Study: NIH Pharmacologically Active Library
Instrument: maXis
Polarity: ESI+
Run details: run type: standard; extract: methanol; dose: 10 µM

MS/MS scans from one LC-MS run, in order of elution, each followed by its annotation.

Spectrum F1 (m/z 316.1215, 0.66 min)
strong (>30%): 300.0999 286.0761 [C15H13ClN3O+] 271.0985 [C16H16ClN2+] 263.9143 262.0601 261.0541 260.0576 [C13H11ClN3O+] 237.8733 222.0956 215.0310 202.1092 197.0842 [C10H14ClN2+] 196.0771 [C13H10NO+] 163.1047 158.0655 154.0155 [C6H5ClN3+] 149.0616 135.1202 127.0273 67.9887 53.9971 [C2NO+]
medium (5-30%): 107.0486 [C7H7O+]
Call: [M+H]+ of C17H18ClN3O: Bumetrizole, Cc1cc(-n2nc3ccc(Cl)cc3n2)c(O)c(C(C)(C)C)c1, or an isomer much like it. Likely class: Azoles. (p = 1.00).
Ranked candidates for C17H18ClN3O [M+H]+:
- Bumetrizole, Cc1cc(-n2nc3ccc(Cl)cc3n2)c(O)c(C(C)(C)C)c1 0.43
- other 0.57

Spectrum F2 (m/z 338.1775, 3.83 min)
strong (>30%): 248.1138 247.1126 [C18H15O+] 234.0970 232.0861 229.0990 [C18H13+] 221.0950 [C16H13O+] 179.0831 [C14H11+] 165.0541 [C9H9O3+] 137.0595 [C8H9O2+] 115.0543 [C9H7+] 96.0813 [C6H10N+]
medium (5-30%): 253.0852 [C16H13O3+] 252.0797 233.0920 231.0792 219.1151 [C17H15+] 219.0801 [C16H11O+] 215.0842 204.0931 191.0854 [C15H11+] 141.0702 [C11H9+] 128.0596
Call: [M+H]+ of C21H23NO3: Olopatadine, CN(C)CCC=C1c2ccccc2COc2ccc(CC(=O)O)cc21, or an isomer much like it. Likely class: Benzoxepines. (p = 1.00).
Ranked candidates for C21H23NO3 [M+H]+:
- Olopatadine, CN(C)CCC=C1c2ccccc2COc2ccc(CC(=O)O)cc21 0.31
- other 0.69

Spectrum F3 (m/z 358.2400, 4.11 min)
strong (>30%): 358.2368 [precursor] 142.1223 [C8H16NO+] 107.0485 [C7H7O+] 105.0335 [C7H5O+]
medium (5-30%): 200.1221 199.1126 [C14H15O+] 189.1255 [C13H17O+] 183.0695 171.1159 [C13H15+] 165.0499 157.0643 [C11H9O+] 143.1261 139.0044 129.0714 128.0612 115.0553 [C9H7+] 113.0255 108.0823 [C7H10N+] 107.0871 [C8H11+] 104.0165 97.0292 [C5H5O2+] 94.0632 [C6H8N+]
Call: Likely formula C22H31NO3 ([M+H]+, ion C22H32NO3+). Likely class: Benzene and substituted derivatives. (p = 0.96).
Ranked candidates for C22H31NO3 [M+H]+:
- oxybutynin, CCN(CC)CC#CCOC(=O)C(O)(c1ccccc1)C1CCCCC1 0.13
- other 0.87

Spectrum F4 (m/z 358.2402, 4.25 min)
strong (>30%): 142.1223 [C8H16NO+] 107.0481 [C7H7O+] 105.0338 [C7H5O+]
medium (5-30%): 358.2375 [precursor] 199.1099 [C14H15O+] 190.1321 189.1273 [C13H17O+] 171.1180 [C13H15+] 157.0639 [C11H9O+] 143.1253 130.0733 129.0690 [C10H9+] 128.0629 125.1235 124.1124 [C8H14N+] 117.0683 [C9H9+] 109.0898 108.0813 [C7H10N+] 103.0544 [C8H7+] 97.0297 [C5H5O2+] 96.0767 91.0548 [C7H7+]
Call: Likely formula C22H31NO3 ([M+H]+, ion C22H32NO3+). Likely class: Benzene and substituted derivatives. (p = 0.97).
Ranked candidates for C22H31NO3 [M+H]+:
- oxybutynin, CCN(CC)CC#CCOC(=O)C(O)(c1ccccc1)C1CCCCC1 0.13
- other 0.87

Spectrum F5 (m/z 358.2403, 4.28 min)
strong (>30%): 142.1223 [C8H16NO+] 129.0697 [C10H9+] 107.0482 [C7H7O+] 105.0327 [C7H5O+]
medium (5-30%): 358.2358 [precursor] 340.2311 203.0709 [C12H11O3+] 200.1122 199.1129 [C14H15O+] 189.1255 [C13H17O+] 171.1152 [C13H15+] 143.1236 143.0859 [C11H11+] 141.0682 [C11H9+] 128.0639 125.1159 124.1105 [C8H14N+] 109.0834 108.0800 [C7H10N+] 97.0263 [C5H5O2+] 94.0671 91.0535 [C7H7+]
Call: Likely formula C22H31NO3 ([M+H]+, ion C22H32NO3+). Likely class: Benzene and substituted derivatives. (p = 0.96).
Ranked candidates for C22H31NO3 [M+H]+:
- oxybutynin, CCN(CC)CC#CCOC(=O)C(O)(c1ccccc1)C1CCCCC1 0.13
- other 0.87

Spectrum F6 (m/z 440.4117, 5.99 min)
strong (>30%): 341.3263 340.3208 [C21H42NO2+] 284.2658 283.2615 [C18H35O2+]
medium (5-30%): 440.4096 [precursor] 301.3133 300.2879 [C18H38NO2+] 285.2671 239.2260 123.1179 [C9H15+] 110.0986 102.0915 [C5H12NO+]
weak (<5%): 366.3289 301.2868 280.2422 248.0643 193.9482 165.1651 [C12H21+] 125.1011 106.0728 100.1118 [C6H14N+] 81.9949
Call: Likely formula C27H53NO3 ([M+H]+, ion C27H54NO3+). Likely class: Fatty Acyls. (p = 0.93).
Ranked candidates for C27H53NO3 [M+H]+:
- CCCCCCCCCCCCCCCC(=O)OCCN1C(C)(C)CC(O)CC1(C)C (in silico) 0.21
- other 0.79

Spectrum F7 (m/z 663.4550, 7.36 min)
strong (>30%): 663.4514 [precursor] 607.3855 [C38H56O4P+] 552.3284 551.3273 [C34H48O4P+] 495.2639 [C30H40O4P+]
medium (5-30%): 661.4418 660.5115 627.4069 608.3865 553.3300 537.3847 496.2664 493.4126 477.3642 439.2075 420.2512 393.8879 383.1432 [C22H24O4P+] 345.1527 326.0704 285.0772 137.0054
Call: The ion is C42H64O4P+. (p = 0.98).
Ranked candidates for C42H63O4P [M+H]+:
- Tris(2,4-di-tert-butylphenyl)phosphate, CC(C)(C)c1ccc(OP(=O)(Oc2ccc(C(C)(C)C)cc2C(C)(C)C)Oc2ccc(C(C)(C)C)cc2C(C)(C)C)c(C(C)(C)C)c1 0.29
- other 0.71

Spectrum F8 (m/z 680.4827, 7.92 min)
strong (>30%): 607.3898 [C38H56O4P+] 551.3271 [C34H48O4P+] 495.2639 [C30H40O4P+] 439.2025 [C26H32O4P+] 383.1399 [C22H24O4P+]
medium (5-30%): 678.4810 664.4510 [C41H63NO4P+] 664.2563 663.4543 [C42H64O4P+] 610.3979 608.3917 [C37H55NO4P+] 552.3807 552.3298 497.2749 [C30H42O4P+] 496.2694 440.2046 439.2593 384.1428 327.0710 307.1123 [C23H15O+] 284.2781 251.0443 [C12H12O4P+]
Call: The ion is C42H67NO4P+. Likely class: Organic phosphoric acids and derivatives. (p = 0.94)

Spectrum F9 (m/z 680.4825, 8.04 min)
strong (>30%): 607.3867 [C38H56O4P+] 551.3251 [C34H48O4P+] 496.2661 495.2634 [C30H40O4P+] 439.2003 [C26H32O4P+] 383.1407 [C22H24O4P+]
medium (5-30%): 665.4584 664.4574 663.4457 [C42H64O4P+] 608.3873 [C37H55NO4P+] 553.3303 552.3284 497.2690 441.2069 440.2037 384.1455 327.0751 [C18H16O4P+] 307.1055 [C16H20O4P+]
weak (<5%): 609.3958 385.1460
Call: The ion is C42H67NO4P+. Likely class: Organic phosphoric acids and derivatives. (p = 0.94)

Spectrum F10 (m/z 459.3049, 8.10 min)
strong (>30%): 347.1757 [C20H28O3P+] 291.1140 [C16H20O3P+] 235.0515
medium (5-30%): 348.1790 292.1157 236.0544 159.0182 [C6H8O3P+] 147.1157 [C11H15+] 141.0085
Call: Likely formula C28H43O3P ([M+H]+, ion C28H44O3P+). Likely class: Benzene and substituted derivatives. (p = 0.91).
Ranked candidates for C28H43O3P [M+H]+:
- bis(2,4-ditert-butylphenyl) hydrogen phosphite, CC(C)(C)c1ccc(OP(O)Oc2ccc(C(C)(C)C)cc2C(C)(C)C)c(C(C)(C)C)c1 0.49
- bis(3,5-ditert-butylphenyl) hydrogen phosphite, CC(C)(C)c1cc(OP(O)Oc2cc(C(C)(C)C)cc(C(C)(C)C)c2)cc(C(C)(C)C)c1 0.03
- bis(3,4-ditert-butylphenyl) hydrogen phosphite, CC(C)(C)c1ccc(OP(O)Oc2ccc(C(C)(C)C)c(C(C)(C)C)c2)cc1C(C)(C)C 0.03
- other 0.45

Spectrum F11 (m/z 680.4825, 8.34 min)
strong (>30%): 608.3920 607.3859 [C38H56O4P+] 552.3279 551.3273 [C34H48O4P+] 496.2658 495.2649 [C30H40O4P+] 440.2049 439.2015 [C26H32O4P+] 383.1365 [C22H24O4P+]
medium (5-30%): 678.4698 664.4565 663.4479 [C42H64O4P+] 609.3967 553.3267 497.2714 494.1072 441.2048 384.1427 328.0800 327.0791 251.0495
weak (<5%): 307.1057 [C16H20O4P+]
Call: The ion is C42H67NO4P+. (p = 0.94)
